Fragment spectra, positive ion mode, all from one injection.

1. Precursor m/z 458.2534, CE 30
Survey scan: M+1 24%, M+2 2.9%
strong (>30%): 119.0853 [C9H11+] 135.0802 [C9H11O+]
weak (<5%): 69.0334 111.0437 120.0887 129.0545 [C6H9O3+] 147.0651 281.1378 415.2112
Best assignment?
Precursor ion composition C26H36NO6+; no structure assigned. Eluted at 1.2 min.

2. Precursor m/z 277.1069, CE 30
strong (>30%): 149.0230 [C8H5O3+]
medium (5-30%): 55.0541 [C4H7+]
weak (<5%): 133.0640 [C9H9O+]
Which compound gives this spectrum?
The ion is C15H17O5+. Class: Benzene and substituted derivatives. Eluted at 1.1 min.

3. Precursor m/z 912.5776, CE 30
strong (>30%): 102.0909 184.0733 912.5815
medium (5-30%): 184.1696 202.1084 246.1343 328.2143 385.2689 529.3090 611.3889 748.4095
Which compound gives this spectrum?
Unassigned. Eluted at 1.1 min.

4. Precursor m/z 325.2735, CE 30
strong (>30%): 80.0989 95.0663 97.0647 [C6H9O+] 107.0856 [C8H11+] 109.1010 [C8H13+] 111.0799 [C7H11O+] 121.1014 [C9H13+] 123.0803 [C8H11O+] 123.1168 [C9H15+] 137.1323 [C10H17+] 141.1051 153.1278 [C10H17O+] 169.0859 [C9H13O3+] 179.0657 307.2641
What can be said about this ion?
The ion is C20H37O3+. Eluted at 1.4 min.

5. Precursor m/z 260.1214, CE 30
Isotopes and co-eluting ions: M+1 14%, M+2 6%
strong (>30%): 203.0635 [C11H11N2S+ (loss of C3H7N)]
medium (5-30%): 189.0477 [C10H9N2S+ (loss of C4H9N)] 204.0707 260.1214 [C14H18N3S+ (precursor)]
weak (<5%): 170.0831
Identity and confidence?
Best formula C14H17N3S as [M+H]+; not identified further. Eluted at 1.2 min.

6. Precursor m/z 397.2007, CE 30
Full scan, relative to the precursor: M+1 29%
strong (>30%): 119.0853 [C9H11+]
weak (<5%): 69.0334 111.0435 133.0645
What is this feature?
The ion is C24H29O5+. Eluted at 1.2 min.
Structure candidates for C24H30O6 [M+H-H2O]+, most likely first: Dimethyldibenzylidene sorbitol, Cc1ccc(C2OC3COC(c4ccc(C)c(C)c4)OC3C(C(O)CO)O2)cc1C, p=0.21 | Cc1ccc(C)c(C2OC3COC(c4cc(C)ccc4C)OC3C(C(O)CO)O2)c1, p=0.07 | other, p=0.72

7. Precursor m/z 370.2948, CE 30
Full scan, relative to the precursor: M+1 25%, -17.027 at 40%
strong (>30%): 85.0282 [C4H5O2+] 88.1121 [C5H14N+] 370.2933 [C21H40NO4+ (precursor)]
medium (5-30%): 99.0443 [C5H7O2+] 102.1278 [C6H16N+] 299.2800 311.2240
Which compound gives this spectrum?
The ion is C21H40NO4+. Class: Fatty Acyls. Eluted at 1.3 min.

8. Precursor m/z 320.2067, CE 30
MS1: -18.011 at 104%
strong (>30%): 97.0642 [C6H9O+] 99.0444 [C5H7O2+] 120.0571 [C8H8O+•] 158.8504 252.7900
Annotation?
The ion is C15H30NO6+. This ion alone may not settle the call. Eluted at 1.0 min.

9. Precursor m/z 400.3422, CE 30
strong (>30%): 88.1119 [C5H14N+] 102.1274 [C6H16N+] 203.7912
medium (5-30%): 88.0367 328.9207
What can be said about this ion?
The ion is C23H46NO4+. Eluted at 1.3 min.

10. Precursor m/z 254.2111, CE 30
strong (>30%): 100.1118 [C6H14N+] 155.1061 [C9H15O2+ (loss of C6H13N)]
medium (5-30%): 56.9560 71.8918 111.0449 140.9151 254.2112 [C15H28NO2+ (precursor)]
Which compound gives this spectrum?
The ion is C15H28NO2+. Eluted at 1.3 min.

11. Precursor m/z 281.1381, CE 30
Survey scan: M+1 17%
strong (>30%): 135.0802 [C9H11O+]
medium (5-30%): 57.0334 [C3H5O+] 61.0283 [C2H5O2+] 69.0334 [C4H5O+] 83.0489 [C5H7O+] 85.0282 [C4H5O2+] 91.0388 [C3H7O3+] 107.0852 [C8H11+] 111.0438 [C6H7O2+] 119.0851 [C9H11+] 129.0544 [C6H9O3+] 147.0651 [C6H11O4+]
weak (<5%): 81.0334 99.0437
Annotation?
The ion is C15H21O5+. Eluted at 1.2 min.
Structure candidates for C15H22O6 [M+H-H2O]+, most likely first: Cc1ccc(C2OC(CO)C(O)C(C(O)CO)O2)cc1C, p=0.27 | Cc1ccc(C2OCC(O)C(C(O)C(O)CO)O2)cc1C, p=0.09 | Cc1ccc(C2OCC(O)C(C(O)C(O)CO)O2)c(C)c1, p=0.07 | other, p=0.57

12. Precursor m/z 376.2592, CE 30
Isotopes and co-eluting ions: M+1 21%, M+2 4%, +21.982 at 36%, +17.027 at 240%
strong (>30%): 376.2592 [C21H34N3O3+ (precursor)]
weak (<5%): 57.0697 [C4H9+] 97.0648 [C6H9O+] 209.1286 [C11H17N2O2+] 292.2006 [C16H26N3O2+ (loss of C5H8O)] 293.1854 [C16H25N2O3+ (loss of C5H9N)] 302.1864 [C17H24N3O2+ (loss of C4H10O)] 303.1896 358.2491 [C21H32N3O2+ (loss of H2O)]
Best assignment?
The ion is C21H34N3O3+. Class: Benzene and substituted derivatives. Eluted at 1.0 min.

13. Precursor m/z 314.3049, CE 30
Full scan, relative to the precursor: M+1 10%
strong (>30%): 314.3052 [C19H40NO2+ (precursor)]
medium (5-30%): 174.1849 [C10H24NO+] 214.2161 [C13H28NO+]
weak (<5%): 60.0742 62.0602 [C2H8NO+] 149.0596
Annotation?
Ion C19H40NO2+, likely [M+H]+ of C19H39NO2; structure open. Eluted at 1.2 min.

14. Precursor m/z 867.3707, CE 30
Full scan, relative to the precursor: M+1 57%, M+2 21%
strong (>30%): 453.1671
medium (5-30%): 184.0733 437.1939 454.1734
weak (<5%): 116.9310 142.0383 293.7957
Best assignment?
Unknown. Eluted at 1.1 min.

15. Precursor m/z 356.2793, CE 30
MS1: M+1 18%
strong (>30%): 85.0282 [C4H5O2+] 356.2795 [C20H38NO4+ (precursor)]
medium (5-30%): 60.0806 [C3H10N+] 157.0492 [C7H9O4+] 177.1636 [C13H21+] 195.1750 297.2046 [C17H29O4+ (loss of C3H9N)]
weak (<5%): 88.1117 [C5H14N+] 95.0854 [C7H11+] 97.0648 [C6H9O+] 107.0849 111.1169 121.1011 [C9H13+] 123.1173 135.1166 144.1025 [C7H14NO2+] 216.1228
Which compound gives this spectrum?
Level 3: CAR 13:1 | C20H37NO4 | [M+H]+. The chain is known only by its carbons and double bonds. Eluted at 1.2 min.

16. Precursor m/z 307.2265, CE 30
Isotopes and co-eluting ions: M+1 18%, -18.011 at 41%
strong (>30%): 219.1376 [C14H19O2+ (loss of C5H12O)] 289.2159 [C19H29O2+ (loss of H2O)]
medium (5-30%): 111.9818 202.9102
weak (<5%): 59.0493 [C3H7O+] 169.0845 220.1418
Annotation?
Ion C19H31O3+, likely [M+H]+ of C19H30O3; structure open. Eluted at 1.3 min.

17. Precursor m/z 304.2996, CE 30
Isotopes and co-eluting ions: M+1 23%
strong (>30%): 304.2997 [C21H38N+ (precursor)]
medium (5-30%): 58.0647 [C3H8N+] 91.0540 [C7H7+] 212.2361 [C14H30N+ (loss of C7H8)]
weak (<5%): 113.0594 125.8454 262.8506
Which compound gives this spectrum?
[M]+ of C21H38N: Benzododecinium, CCCCCCCCCCCC[N+](C)(C)Cc1ccccc1, or an isomer much like it. Class: Benzene and substituted derivatives. Eluted at 1.4 min.
Structure candidates for C21H38N [M]+, most likely first: Benzododecinium, CCCCCCCCCCCC[N+](C)(C)Cc1ccccc1, p=0.95 | other, p=0.05

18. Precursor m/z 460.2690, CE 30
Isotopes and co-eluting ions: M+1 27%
strong (>30%): 119.0853 [C9H11+]
medium (5-30%): 135.0802 [C9H11O+]
weak (<5%): 69.0333 129.0543 [C6H9O3+] 147.0648 281.1379 415.2101
What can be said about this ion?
Precursor ion composition C26H38NO6+; no structure assigned. Eluted at 1.2 min.

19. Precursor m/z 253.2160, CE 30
strong (>30%): 109.1014 [C8H13+] 123.0795 [C8H11O+] 149.1320 [C11H17+] 193.1228
What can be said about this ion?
The ion is C16H29O2+. Eluted at 1.4 min.

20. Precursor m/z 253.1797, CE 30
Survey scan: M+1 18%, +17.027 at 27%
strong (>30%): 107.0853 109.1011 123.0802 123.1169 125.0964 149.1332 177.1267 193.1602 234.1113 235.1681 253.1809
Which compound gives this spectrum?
No annotation. Eluted at 1.1 min.

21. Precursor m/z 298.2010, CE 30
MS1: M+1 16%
strong (>30%): 216.1227 [C10H18NO4+ (loss of C6H10)]
medium (5-30%): 159.0650 [C7H11O4+] 298.2007 [C16H28NO4+ (precursor)]
weak (<5%): 84.0805 217.1266
Annotation?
The ion is C16H28NO4+. Eluted at 1.2 min.

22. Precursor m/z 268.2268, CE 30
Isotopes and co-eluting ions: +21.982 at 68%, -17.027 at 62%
strong (>30%): 192.1742 [C13H22N+ (loss of C3H8O2)] 250.2162 [C16H28NO+ (loss of H2O)] 268.2274 [C16H30NO2+ (precursor)]
medium (5-30%): 76.0033 78.8733 237.2298
Best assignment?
The ion is C16H30NO2+. Eluted at 1.2 min.

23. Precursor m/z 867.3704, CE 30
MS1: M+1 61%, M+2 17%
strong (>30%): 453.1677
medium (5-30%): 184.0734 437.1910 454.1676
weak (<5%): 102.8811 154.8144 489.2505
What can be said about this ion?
Unassigned. Eluted at 1.0 min.

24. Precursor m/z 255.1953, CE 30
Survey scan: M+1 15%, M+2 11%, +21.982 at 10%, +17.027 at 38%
strong (>30%): 111.0804 [C7H11O+] 123.1166 [C9H15+] 127.1114 [C8H15O+] 129.0910 [C7H13O2+] 141.1275 [C9H17O+] 153.1274 [C10H17O+] 237.1824
medium (5-30%): 69.0700 [C5H9+] 83.0855 [C6H11+] 85.0648 [C5H9O+] 109.1009 [C8H13+] 113.0595 [C6H9O2+] 125.0963 [C8H13O+] 135.1173 [C10H15+] 169.1228 [C10H17O2+ (loss of C5H10O)] 179.1430 [C12H19O+ (loss of C3H8O2)] 195.1374 [C12H19O2+ (loss of C3H8O)] 219.1756
Identity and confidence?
The ion is C15H27O3+. Eluted at 1.0 min.

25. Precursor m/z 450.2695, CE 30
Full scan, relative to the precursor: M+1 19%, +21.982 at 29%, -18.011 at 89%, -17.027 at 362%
strong (>30%): 88.1117 97.0650 [C6H9O+] 101.0598 [C5H9O2+] 119.0856 [C9H11+] 123.0804 [C8H11O+] 351.0196
Annotation?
Formula only (level 4): ion C21H40NO9+; adduct uncertain. Eluted at 1.4 min.

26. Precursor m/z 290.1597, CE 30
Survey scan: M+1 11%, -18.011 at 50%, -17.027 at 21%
strong (>30%): 127.0750 [C7H11O2+] 139.1124 [C9H15O+] 169.0849 [C9H13O3+]
medium (5-30%): 101.0595 [C5H9O2+] 123.0802 [C8H11O+] 166.9534 170.0442 185.1164 [C10H17O3+] 220.1420 227.1273 [C12H19O4+ (loss of CH5NO2)]
Best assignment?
The ion is C13H24NO6+. Eluted at 1.3 min.

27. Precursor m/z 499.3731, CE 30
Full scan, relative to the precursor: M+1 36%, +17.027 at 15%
strong (>30%): 116.1066 [C6H14NO+] 184.1695 [C11H22NO+] 499.3752 [C27H51N2O6+ (precursor)]
medium (5-30%): 82.9710 86.0967 [C5H12N+] 123.1164 [C9H15+] 144.1087 198.1853 [C12H24NO+] 202.1073 [C9H16NO4+] 216.1230 [C10H18NO4+] 295.2305 302.1976 318.1562 328.2616 399.2829 430.8727
Best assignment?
Ion C27H51N2O6+, likely [M+H]+ of C27H50N2O6; structure open. Eluted at 0.9 min.

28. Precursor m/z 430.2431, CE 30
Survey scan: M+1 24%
strong (>30%): 216.1227 [C10H18NO4+]
medium (5-30%): 123.1165 [C9H15+] 159.0650 [C7H11O4+] 176.0914 [C7H14NO4+] 430.2431 [C21H36NO8+ (precursor)]
weak (<5%): 81.0696 115.0386 [C5H7O3+] 217.1257 242.1383 [C12H20NO4+]
Best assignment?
The ion is C21H36NO8+. Class: Carboxylic acids and derivatives. Eluted at 1.1 min.

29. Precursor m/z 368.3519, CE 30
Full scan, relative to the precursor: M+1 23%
strong (>30%): 368.3517 [C23H46NO2+ (precursor)]
medium (5-30%): 62.0599 [C2H8NO+] 95.0852 [C7H11+]
weak (<5%): 76.9119 88.1118 [C5H14N+] 151.1475 [C11H19+]
Annotation?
Level 3: NAE 21:1 | C23H45NO2 | [M+H]+. The chain is known only by its carbons and double bonds. Eluted at 1.0 min.

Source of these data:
Sample origin: Caenorhabditis elegans
Acquired on: Thermo Orbitrap ID-X Tribrid
Study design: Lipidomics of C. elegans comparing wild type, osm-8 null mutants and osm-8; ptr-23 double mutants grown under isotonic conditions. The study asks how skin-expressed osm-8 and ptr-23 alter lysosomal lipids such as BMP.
Time: day 1 adult
Medium: NGM plates with OP50, 51 mM NaCl
Genotype: wild type
Material: whole worms (day 1 adults)
Method: positive mode lipidomics, C18
Project: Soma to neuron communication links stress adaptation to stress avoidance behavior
